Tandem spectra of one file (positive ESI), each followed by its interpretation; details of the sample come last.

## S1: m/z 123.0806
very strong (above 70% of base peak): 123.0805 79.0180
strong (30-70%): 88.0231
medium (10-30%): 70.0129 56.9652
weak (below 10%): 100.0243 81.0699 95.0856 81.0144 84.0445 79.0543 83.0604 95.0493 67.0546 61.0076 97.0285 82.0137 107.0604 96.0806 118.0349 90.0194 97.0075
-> C8H11O+; most likely C8H10O as [M+H]+. No structure assigned. Confidence 0.99. Retention 2.9 min.
Peaks:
m/z 79.0180 C5H3O+
m/z 123.0805 C8H11O+ (precursor)

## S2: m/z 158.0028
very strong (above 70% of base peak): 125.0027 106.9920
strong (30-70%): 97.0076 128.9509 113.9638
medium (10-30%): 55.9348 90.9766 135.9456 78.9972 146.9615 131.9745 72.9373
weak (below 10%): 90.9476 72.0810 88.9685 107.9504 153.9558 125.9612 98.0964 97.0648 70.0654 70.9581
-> No annotation. Retention 3.0 min.

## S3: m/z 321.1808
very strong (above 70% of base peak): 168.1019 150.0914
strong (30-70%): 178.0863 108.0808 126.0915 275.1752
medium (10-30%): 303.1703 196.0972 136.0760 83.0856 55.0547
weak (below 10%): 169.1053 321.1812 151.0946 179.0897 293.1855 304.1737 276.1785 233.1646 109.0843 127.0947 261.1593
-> C17H25N2O4+; most likely C17H24N2O4 as [M+H]+. No structure assigned. Confidence 0.92. Retention 3.3 min.
Peaks:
m/z 55.0547 C4H7+
m/z 83.0856 C6H11+
m/z 108.0808 C7H10N+
m/z 126.0915 C7H12NO+
m/z 136.0760 C8H10NO+
m/z 150.0914 C9H12NO+
m/z 168.1019 C9H14NO2+
m/z 178.0863 C10H12NO2+
m/z 196.0972 C10H14NO3+
m/z 233.1646 C14H21N2O+
m/z 275.1752 C16H23N2O2+
m/z 293.1855 C16H25N2O3+
m/z 303.1703 C17H23N2O3+
m/z 321.1812 C17H25N2O4+ (precursor)

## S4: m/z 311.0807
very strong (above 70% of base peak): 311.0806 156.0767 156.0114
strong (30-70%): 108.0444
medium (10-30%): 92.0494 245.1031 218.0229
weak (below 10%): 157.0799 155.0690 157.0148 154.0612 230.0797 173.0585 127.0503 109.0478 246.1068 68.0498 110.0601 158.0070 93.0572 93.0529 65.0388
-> Putatively Sulfadimethoxine (C12H14N4O4S, [M+H]+): COc1cc(NS(=O)(=O)c2ccc(N)cc2)nc(OC)n1 The isomer Sulfadoxine (COc1ncnc(NS(=O)(=O)c2ccc(N)cc2)c1OC) fits about as well. Retention 3.4 min.
Peaks:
m/z 65.0388 C5H5+
m/z 92.0494 C6H6N+
m/z 108.0444 C6H6NO+
m/z 110.0601 C6H8NO+
m/z 127.0503 C5H7N2O2+
m/z 154.0612 C6H8N3O2+
m/z 156.0114 C6H6NO2S+
m/z 156.0767 C6H10N3O2+
m/z 218.0229 C6H8N3O4S+
m/z 245.1031 C12H13N4O2+
m/z 311.0806 C12H15N4O4S+ (precursor)

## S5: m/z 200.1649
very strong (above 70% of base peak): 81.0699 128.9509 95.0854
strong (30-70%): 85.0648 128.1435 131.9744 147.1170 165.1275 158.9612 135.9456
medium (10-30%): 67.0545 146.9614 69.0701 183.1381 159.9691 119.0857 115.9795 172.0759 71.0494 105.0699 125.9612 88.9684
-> Composition C11H22NO2+; not identified further. Confidence 0.96. Retention 3.4 min.
Peaks:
m/z 67.0545 C5H7+
m/z 69.0701 C5H9+
m/z 71.0494 C4H7O+
m/z 81.0699 C6H9+
m/z 85.0648 C5H9O+
m/z 95.0854 C7H11+
m/z 105.0699 C8H9+
m/z 119.0857 C9H11+
m/z 147.1170 C11H15+
m/z 165.1275 C11H17O+
m/z 183.1381 C11H19O2+

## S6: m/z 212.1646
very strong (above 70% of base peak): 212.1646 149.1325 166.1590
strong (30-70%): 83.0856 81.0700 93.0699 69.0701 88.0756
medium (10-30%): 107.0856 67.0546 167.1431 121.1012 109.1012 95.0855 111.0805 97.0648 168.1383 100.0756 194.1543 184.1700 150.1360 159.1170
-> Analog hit: Dodecanedioic acid | O=C(O)CCCCCCCCCCC(=O)O | [M+H-H2O]+ | delta -0.9840 | +HN -O. That gives C12H22NO2+. The scaffold is a hypothesis. Retention 3.5 min.
Peaks:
m/z 67.0546 C5H7+
m/z 69.0701 C5H9+
m/z 81.0700 C6H9+
m/z 83.0856 C6H11+
m/z 88.0756 C4H10NO+
m/z 93.0699 C7H9+
m/z 95.0855 C7H11+
m/z 97.0648 C6H9O+
m/z 107.0856 C8H11+
m/z 109.1012 C8H13+
m/z 111.0805 C7H11O+
m/z 121.1012 C9H13+
m/z 149.1325 C11H17+
m/z 159.1170 C12H15+
m/z 166.1590 C11H20N+
m/z 167.1431 C11H19O+
m/z 212.1646 C12H22NO2+ (precursor)

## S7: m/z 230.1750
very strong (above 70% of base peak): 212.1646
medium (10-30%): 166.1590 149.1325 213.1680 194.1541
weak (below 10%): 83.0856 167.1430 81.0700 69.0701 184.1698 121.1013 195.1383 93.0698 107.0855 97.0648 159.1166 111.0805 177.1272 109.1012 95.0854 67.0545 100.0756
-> C12H24NO3+; most likely C12H23NO3 as [M+H]+. No structure assigned. Confidence 0.97. Retention 3.5 min.
Peaks:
m/z 69.0701 C5H9+
m/z 81.0700 C6H9+
m/z 83.0856 C6H11+
m/z 93.0698 C7H9+
m/z 97.0648 C6H9O+
m/z 107.0855 C8H11+
m/z 121.1013 C9H13+
m/z 149.1325 C11H17+
m/z 159.1166 C12H15+
m/z 166.1590 C11H20N+
m/z 167.1430 C11H19O+
m/z 184.1698 C11H22NO+
m/z 194.1541 C12H20NO+
m/z 195.1383 C12H19O2+
m/z 212.1646 C12H22NO2+
Ranked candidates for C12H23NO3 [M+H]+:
12-amino-12-oxododecanoic acid, NC(=O)CCCCCCCCCCC(=O)O (in silico): 21%
none of these: 79%

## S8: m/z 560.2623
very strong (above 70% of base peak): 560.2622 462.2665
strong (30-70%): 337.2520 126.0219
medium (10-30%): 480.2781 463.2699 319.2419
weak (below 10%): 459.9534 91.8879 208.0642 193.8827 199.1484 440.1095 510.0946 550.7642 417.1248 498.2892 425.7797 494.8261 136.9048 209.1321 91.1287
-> Unknown. Retention 3.7 min.

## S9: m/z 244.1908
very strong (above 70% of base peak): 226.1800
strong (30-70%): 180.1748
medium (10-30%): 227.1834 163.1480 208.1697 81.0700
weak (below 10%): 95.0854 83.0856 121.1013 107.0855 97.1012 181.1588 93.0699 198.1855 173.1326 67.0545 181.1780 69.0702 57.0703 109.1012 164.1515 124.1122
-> C13H26NO3+; most likely C13H25NO3 as [M+H]+. No structure assigned. Likely class: Fatty Acyls. Confidence 0.98. Retention 3.8 min.
Peaks:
m/z 67.0545 C5H7+
m/z 81.0700 C6H9+
m/z 83.0856 C6H11+
m/z 93.0699 C7H9+
m/z 95.0854 C7H11+
m/z 97.1012 C7H13+
m/z 107.0855 C8H11+
m/z 121.1013 C9H13+
m/z 163.1480 C12H19+
m/z 173.1326 C13H17+
m/z 180.1748 C12H22N+
m/z 181.1588 C12H21O+
m/z 198.1855 C12H24NO+
m/z 208.1697 C13H22NO+
m/z 226.1800 C13H24NO2+
Ranked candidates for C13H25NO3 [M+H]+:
13-amino-13-oxotridecanoic acid, NC(=O)CCCCCCCCCCCC(=O)O (in silico): 21%
none of these: 79%

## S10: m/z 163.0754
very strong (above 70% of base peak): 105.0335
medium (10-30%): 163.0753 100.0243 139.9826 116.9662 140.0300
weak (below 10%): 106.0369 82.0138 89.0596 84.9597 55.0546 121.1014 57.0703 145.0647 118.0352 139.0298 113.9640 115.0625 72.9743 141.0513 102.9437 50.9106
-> Composition C10H11O2+; not identified further. Possibly formed in the source. Confidence 0.98. Retention 3.9 min.
Peaks:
m/z 55.0546 C4H7+
m/z 105.0335 C7H5O+
m/z 163.0753 C10H11O2+ (precursor)

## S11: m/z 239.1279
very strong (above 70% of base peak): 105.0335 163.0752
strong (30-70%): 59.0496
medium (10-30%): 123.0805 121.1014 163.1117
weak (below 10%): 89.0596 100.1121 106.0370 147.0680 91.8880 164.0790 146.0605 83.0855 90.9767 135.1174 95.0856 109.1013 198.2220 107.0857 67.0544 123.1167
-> C13H19O4+; most likely C13H18O4 as [M+H]+. No structure assigned. Confidence 0.94. Retention 3.9 min.
Peaks:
m/z 59.0496 C3H7O+
m/z 83.0855 C6H11+
m/z 89.0596 C4H9O2+
m/z 95.0856 C7H11+
m/z 105.0335 C7H5O+
m/z 121.1014 C9H13+
m/z 123.0805 C8H11O+
m/z 135.1174 C10H15+
m/z 163.0752 C10H11O2+
m/z 163.1117 C11H15O+
Ranked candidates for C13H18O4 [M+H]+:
2-[2-(2-methoxyethoxy)ethoxy]-1-phenylethanone, COCCOCCOCC(=O)c1ccccc1: 14%
1-(2-hydroxypropoxy)propan-2-yl benzoate, CC(O)COCC(C)OC(=O)c1ccccc1: 9%
none of these: 77%

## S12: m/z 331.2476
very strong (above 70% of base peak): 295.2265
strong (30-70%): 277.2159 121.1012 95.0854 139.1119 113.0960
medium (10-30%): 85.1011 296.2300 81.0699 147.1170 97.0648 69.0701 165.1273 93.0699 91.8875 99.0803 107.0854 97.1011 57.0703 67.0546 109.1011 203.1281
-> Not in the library, but it fragments like FA 18:1;O2 offset by +15.9949 = +O. Ion C18H35O5+, neutral C18H34O5. The formula is firmer than the structure. Retention 4.1 min.
Peaks:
m/z 57.0703 C4H9+
m/z 67.0546 C5H7+
m/z 69.0701 C5H9+
m/z 81.0699 C6H9+
m/z 85.1011 C6H13+
m/z 93.0699 C7H9+
m/z 95.0854 C7H11+
m/z 97.0648 C6H9O+
m/z 97.1011 C7H13+
m/z 99.0803 C6H11O+
m/z 107.0854 C8H11+
m/z 109.1011 C8H13+
m/z 113.0960 C7H13O+
m/z 121.1012 C9H13+
m/z 139.1119 C9H15O+
m/z 147.1170 C11H15+
m/z 165.1273 C11H17O+
m/z 203.1281 C10H19O4+
m/z 277.2159 C18H29O2+
m/z 295.2265 C18H31O3+

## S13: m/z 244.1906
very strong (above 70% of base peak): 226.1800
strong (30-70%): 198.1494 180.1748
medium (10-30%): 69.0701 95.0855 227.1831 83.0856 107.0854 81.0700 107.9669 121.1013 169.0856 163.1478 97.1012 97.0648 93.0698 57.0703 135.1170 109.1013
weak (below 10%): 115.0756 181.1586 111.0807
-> C13H26NO3+; most likely C13H25NO3 as [M+H]+. No structure assigned. Confidence 0.94. Retention 4.2 min.
Peaks:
m/z 57.0703 C4H9+
m/z 69.0701 C5H9+
m/z 81.0700 C6H9+
m/z 83.0856 C6H11+
m/z 93.0698 C7H9+
m/z 95.0855 C7H11+
m/z 97.0648 C6H9O+
m/z 97.1012 C7H13+
m/z 107.0854 C8H11+
m/z 109.1013 C8H13+
m/z 111.0807 C7H11O+
m/z 115.0756 C6H11O2+
m/z 121.1013 C9H13+
m/z 135.1170 C10H15+
m/z 163.1478 C12H19+
m/z 180.1748 C12H22N+
m/z 181.1586 C12H21O+
m/z 198.1494 C11H20NO2+
m/z 226.1800 C13H24NO2+
Ranked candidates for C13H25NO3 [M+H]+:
13-amino-13-oxotridecanoic acid, NC(=O)CCCCCCCCCCCC(=O)O (in silico): 21%
none of these: 79%

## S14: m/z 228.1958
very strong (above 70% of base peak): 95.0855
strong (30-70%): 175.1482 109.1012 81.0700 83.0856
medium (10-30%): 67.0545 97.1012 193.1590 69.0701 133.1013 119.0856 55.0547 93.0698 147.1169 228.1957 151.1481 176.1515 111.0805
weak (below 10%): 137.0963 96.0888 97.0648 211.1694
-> Composition C13H26NO2+; not identified further. Likely class: Fatty Acyls. Confidence 1.00. Retention 4.2 min.
Peaks:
m/z 55.0547 C4H7+
m/z 67.0545 C5H7+
m/z 69.0701 C5H9+
m/z 81.0700 C6H9+
m/z 83.0856 C6H11+
m/z 93.0698 C7H9+
m/z 95.0855 C7H11+
m/z 97.0648 C6H9O+
m/z 97.1012 C7H13+
m/z 109.1012 C8H13+
m/z 111.0805 C7H11O+
m/z 119.0856 C9H11+
m/z 133.1013 C10H13+
m/z 147.1169 C11H15+
m/z 151.1481 C11H19+
m/z 175.1482 C13H19+
m/z 193.1590 C13H21O+
m/z 211.1694 C13H23O2+
m/z 228.1957 C13H26NO2+ (precursor)

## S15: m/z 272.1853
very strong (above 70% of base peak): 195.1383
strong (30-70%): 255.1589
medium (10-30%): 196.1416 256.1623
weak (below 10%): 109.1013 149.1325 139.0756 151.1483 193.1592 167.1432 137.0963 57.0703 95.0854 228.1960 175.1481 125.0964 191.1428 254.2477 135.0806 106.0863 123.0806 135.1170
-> Composition C14H26NO4+; not identified further. Confidence 1.00. Retention 4.3 min.
Peaks:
m/z 57.0703 C4H9+
m/z 109.1013 C8H13+
m/z 137.0963 C9H13O+
m/z 139.0756 C8H11O2+
m/z 149.1325 C11H17+
m/z 151.1483 C11H19+
m/z 167.1432 C11H19O+
m/z 193.1592 C13H21O+
m/z 195.1383 C12H19O2+
m/z 255.1589 C14H23O4+

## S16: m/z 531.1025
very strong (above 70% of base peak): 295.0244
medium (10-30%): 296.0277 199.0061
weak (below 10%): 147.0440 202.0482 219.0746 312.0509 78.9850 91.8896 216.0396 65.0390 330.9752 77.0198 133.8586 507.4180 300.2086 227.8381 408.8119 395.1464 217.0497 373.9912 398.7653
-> No annotation. Retention 4.4 min.

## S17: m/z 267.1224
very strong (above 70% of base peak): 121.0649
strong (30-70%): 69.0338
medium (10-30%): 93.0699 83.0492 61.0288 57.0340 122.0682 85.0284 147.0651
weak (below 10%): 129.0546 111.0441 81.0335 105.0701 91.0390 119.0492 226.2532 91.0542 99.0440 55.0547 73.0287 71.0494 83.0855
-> Composition C14H19O5+; not identified further. Confidence 1.00. Retention 4.4 min.
Peaks:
m/z 57.0340 C3H5O+
m/z 61.0288 C2H5O2+
m/z 69.0338 C4H5O+
m/z 81.0335 C5H5O+
m/z 83.0492 C5H7O+
m/z 85.0284 C4H5O2+
m/z 91.0390 C3H7O3+
m/z 91.0542 C7H7+
m/z 93.0699 C7H9+
m/z 99.0440 C5H7O2+
m/z 105.0701 C8H9+
m/z 111.0441 C6H7O2+
m/z 119.0492 C8H7O+
m/z 121.0649 C8H9O+
m/z 129.0546 C6H9O3+
m/z 147.0651 C6H11O4+
Ranked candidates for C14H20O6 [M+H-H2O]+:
Cc1ccc(C2OC(CO)C(O)C(C(O)CO)O2)cc1: 6%
Cc1ccc(C2OCC(O)C(C(O)C(O)CO)O2)cc1: 6%
none of these: 88%

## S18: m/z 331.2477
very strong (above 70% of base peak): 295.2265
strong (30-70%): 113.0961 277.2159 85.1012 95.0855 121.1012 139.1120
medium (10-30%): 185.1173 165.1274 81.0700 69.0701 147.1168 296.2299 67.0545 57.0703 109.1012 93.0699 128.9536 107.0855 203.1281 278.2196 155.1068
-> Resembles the [M+H]+ spectrum of FA 18:1;O2 (m/z 315.2530); the precursor differs by +O. Ion C18H35O5+, neutral C18H34O5. Probably an extra oxygen (hydroxylated or oxidized form); the site is not known. The scaffold is a hypothesis. Retention 4.5 min.
Peaks:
m/z 57.0703 C4H9+
m/z 67.0545 C5H7+
m/z 69.0701 C5H9+
m/z 81.0700 C6H9+
m/z 85.1012 C6H13+
m/z 93.0699 C7H9+
m/z 95.0855 C7H11+
m/z 107.0855 C8H11+
m/z 109.1012 C8H13+
m/z 113.0961 C7H13O+
m/z 121.1012 C9H13+
m/z 139.1120 C9H15O+
m/z 147.1168 C11H15+
m/z 165.1274 C11H17O+
m/z 203.1281 C10H19O4+
m/z 277.2159 C18H29O2+
m/z 295.2265 C18H31O3+

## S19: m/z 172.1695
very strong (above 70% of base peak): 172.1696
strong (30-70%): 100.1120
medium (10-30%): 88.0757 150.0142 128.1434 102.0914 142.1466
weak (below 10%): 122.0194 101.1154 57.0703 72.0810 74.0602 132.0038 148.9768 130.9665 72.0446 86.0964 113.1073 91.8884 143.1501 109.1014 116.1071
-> C10H22NO+; most likely C10H21NO as [M+H]+. No structure assigned. Confidence 0.96. Retention 4.5 min.
Peaks:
m/z 57.0703 C4H9+
m/z 72.0446 C3H6NO+
m/z 72.0810 C4H10N+
m/z 74.0602 C3H8NO+
m/z 86.0964 C5H12N+
m/z 88.0757 C4H10NO+
m/z 100.1120 C6H14N+
m/z 102.0914 C5H12NO+
m/z 109.1014 C8H13+
m/z 116.1071 C6H14NO+
m/z 128.1434 C8H18N+
m/z 172.1696 C10H22NO+ (precursor)
Ranked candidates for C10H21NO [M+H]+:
N,N-Dimethyloctanamide, CCCCCCCC(=O)N(C)C: 8%
N-pentylpentanamide, CCCCCNC(=O)CCCC: 5%
Decanamide, CCCCCCCCCC(N)=O: 5%
none of these: 82%

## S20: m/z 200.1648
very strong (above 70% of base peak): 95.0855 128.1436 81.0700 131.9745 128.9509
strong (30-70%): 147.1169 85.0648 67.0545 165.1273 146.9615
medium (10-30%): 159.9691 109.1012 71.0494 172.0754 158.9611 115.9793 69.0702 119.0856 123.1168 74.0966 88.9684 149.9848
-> Composition C11H22NO2+; not identified further. Confidence 0.96. Retention 4.5 min.
Peaks:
m/z 67.0545 C5H7+
m/z 69.0702 C5H9+
m/z 71.0494 C4H7O+
m/z 81.0700 C6H9+
m/z 85.0648 C5H9O+
m/z 95.0855 C7H11+
m/z 109.1012 C8H13+
m/z 119.0856 C9H11+
m/z 123.1168 C9H15+
m/z 147.1169 C11H15+
m/z 165.1273 C11H17O+

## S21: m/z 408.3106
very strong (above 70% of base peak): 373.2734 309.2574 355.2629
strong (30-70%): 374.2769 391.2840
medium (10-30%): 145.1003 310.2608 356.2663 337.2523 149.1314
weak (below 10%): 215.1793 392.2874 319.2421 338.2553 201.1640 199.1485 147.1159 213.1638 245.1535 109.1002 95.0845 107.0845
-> Level 3: C24H38O4 | [M+NH4]+ | 12-Ketolithocholic acid or isomer | CC(CCC(=O)O)C1CCC2C3CCC4CC(O)CCC4(C)C3CC(=O)C12C. Retention 4.7 min.
Peaks:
m/z 109.1002 C8H13+
m/z 309.2574 C23H33+
m/z 337.2523 C24H33O+
m/z 355.2629 C24H35O2+
m/z 373.2734 C24H37O3+
m/z 391.2840 C24H39O4+

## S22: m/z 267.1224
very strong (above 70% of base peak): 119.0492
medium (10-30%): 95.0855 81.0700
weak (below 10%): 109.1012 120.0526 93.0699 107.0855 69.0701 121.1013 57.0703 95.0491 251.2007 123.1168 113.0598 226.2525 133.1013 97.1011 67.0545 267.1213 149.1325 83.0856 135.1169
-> C14H19O5+; most likely C14H18O5 as [M+H]+. No structure assigned. Confidence 0.91. Retention 4.9 min.
Peaks:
m/z 57.0703 C4H9+
m/z 67.0545 C5H7+
m/z 69.0701 C5H9+
m/z 81.0700 C6H9+
m/z 83.0856 C6H11+
m/z 93.0699 C7H9+
m/z 95.0491 C6H7O+
m/z 95.0855 C7H11+
m/z 97.1011 C7H13+
m/z 107.0855 C8H11+
m/z 109.1012 C8H13+
m/z 113.0598 C6H9O2+
m/z 119.0492 C8H7O+
m/z 121.1013 C9H13+
m/z 123.1168 C9H15+
m/z 133.1013 C10H13+
m/z 135.1169 C10H15+
m/z 149.1325 C11H17+
m/z 267.1213 C14H19O5+ (precursor)

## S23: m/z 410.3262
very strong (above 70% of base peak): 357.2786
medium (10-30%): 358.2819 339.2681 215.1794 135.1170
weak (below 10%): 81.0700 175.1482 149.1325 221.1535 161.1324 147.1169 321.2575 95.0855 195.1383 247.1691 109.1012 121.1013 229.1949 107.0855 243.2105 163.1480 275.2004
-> [M+NH4]+ of Deoxycholic acid (C24H40O4); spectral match. CC(CCC(=O)O)C1CCC2C3CCC4CC(O)CCC4(C)C3CC(O)C12C Ambiguous: ChenoDeoxyCholic acid (CC(CCC(=O)O)C1CCC2C3C(O)CC4CC(O)CCC4(C)C3CCC12C) fits too. Retention 4.9 min.
Peaks:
m/z 81.0700 C6H9+
m/z 95.0855 C7H11+
m/z 107.0855 C8H11+
m/z 109.1012 C8H13+
m/z 121.1013 C9H13+
m/z 135.1170 C10H15+
m/z 147.1169 C11H15+
m/z 149.1325 C11H17+
m/z 161.1324 C12H17+
m/z 163.1480 C12H19+
m/z 175.1482 C13H19+
m/z 195.1383 C12H19O2+
m/z 215.1794 C16H23+
m/z 221.1535 C14H21O2+
m/z 321.2575 C24H33+
m/z 339.2681 C24H35O+
m/z 357.2786 C24H37O2+

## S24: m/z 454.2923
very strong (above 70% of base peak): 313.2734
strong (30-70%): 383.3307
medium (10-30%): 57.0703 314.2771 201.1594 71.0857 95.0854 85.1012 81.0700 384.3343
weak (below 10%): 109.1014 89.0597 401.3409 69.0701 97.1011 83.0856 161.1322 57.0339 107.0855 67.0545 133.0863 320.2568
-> LPE 16:0, C21H44NO7P, [M+H]+; lysophosphatidylethanolamine by its class-specific fragments. Retention 5.2 min.
Peaks:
m/z 57.0339 C3H5O+
m/z 57.0703 C4H9+
m/z 67.0545 C5H7+
m/z 69.0701 C5H9+
m/z 71.0857 C5H11+
m/z 81.0700 C6H9+
m/z 83.0856 C6H11+
m/z 85.1012 C6H13+
m/z 89.0597 C4H9O2+
m/z 95.0854 C7H11+
m/z 97.1011 C7H13+
m/z 107.0855 C8H11+
m/z 109.1014 C8H13+
m/z 133.0863 C6H13O3+
m/z 161.1322 C12H17+
m/z 313.2734 C19H37O3+

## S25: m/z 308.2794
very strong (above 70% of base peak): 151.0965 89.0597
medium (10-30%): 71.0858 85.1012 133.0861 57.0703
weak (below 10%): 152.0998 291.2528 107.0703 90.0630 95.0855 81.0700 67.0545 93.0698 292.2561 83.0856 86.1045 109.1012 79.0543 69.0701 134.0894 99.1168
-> C16H38NO4+; most likely C16H34O4 as [M+NH4]+. No structure assigned. Confidence 0.97. Retention 5.4 min.
Peaks:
m/z 57.0703 C4H9+
m/z 71.0858 C5H11+
m/z 85.1012 C6H13+
m/z 107.0703 C4H11O3+
m/z 151.0965 C6H15O4+
m/z 291.2528 C16H35O4+
Ranked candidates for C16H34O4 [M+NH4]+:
2-[2-(2-decoxyethoxy)ethoxy]ethanol, CCCCCCCCCCOCCOCCOCCO: 49%
2-[2-[2-(8-methylnonoxy)ethoxy]ethoxy]ethanol, CC(C)CCCCCCCOCCOCCOCCO: 14%
2-[2-[2-(3-methylnonoxy)ethoxy]ethoxy]ethanol, CCCCCCC(C)CCOCCOCCOCCO: 6%
2-[2-[2-(7-methylnonoxy)ethoxy]ethoxy]ethanol, CCC(C)CCCCCCOCCOCCOCCO: 4%
none of these: 27%

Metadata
Species: Homo sapiens
Instrument: Q Exactive
Method: positive mode, Q Exactive
Clinical group: schizophrenia
Material: stool
Dataset: Schizophrenia and aging study
MassIVE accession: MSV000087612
